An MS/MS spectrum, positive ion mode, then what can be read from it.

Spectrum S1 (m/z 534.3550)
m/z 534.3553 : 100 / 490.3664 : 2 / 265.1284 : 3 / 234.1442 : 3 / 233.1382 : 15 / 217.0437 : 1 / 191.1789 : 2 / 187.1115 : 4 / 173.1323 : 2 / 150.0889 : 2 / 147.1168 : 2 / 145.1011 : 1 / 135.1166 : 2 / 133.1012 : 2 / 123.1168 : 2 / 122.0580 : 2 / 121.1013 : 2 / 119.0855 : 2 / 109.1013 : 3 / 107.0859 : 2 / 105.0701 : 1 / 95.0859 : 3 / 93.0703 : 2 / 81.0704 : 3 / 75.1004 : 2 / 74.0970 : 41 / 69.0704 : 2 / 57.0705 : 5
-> The ion is C32H49NNaO4+. This ion alone may not settle the call. (p = 0.93). Elutes at 10.3 min.
Peaks:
- 57.0705 C4H9+
- 74.0970 C4H12N+
- 81.0704 C6H9+
- 93.0703 C7H9+
- 95.0859 C7H11+
- 107.0859 C8H11+
- 109.1013 C8H13+
- 119.0855 C9H11+
- 122.0580 C5H9NNaO+
- 150.0889 C7H13NNaO+
- 187.1115 C13H15O+
- 191.1789 C14H23+
- 490.3664 C31H49NNaO2+
- 534.3553 C32H49NNaO4+ precursor

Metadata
Source given for the study: environmental samples
Mass spectrometer: Q Exactive HF
Preparation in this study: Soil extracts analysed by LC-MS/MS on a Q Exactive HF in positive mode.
This injection: setting: forest; material: forest soil; method: positive mode LC-MS/MS, Q Exactive HF
Title: Tuebingen Forest Soil Meta-Metabolome
Tags: Soil, Meta-Metabolome
Accession: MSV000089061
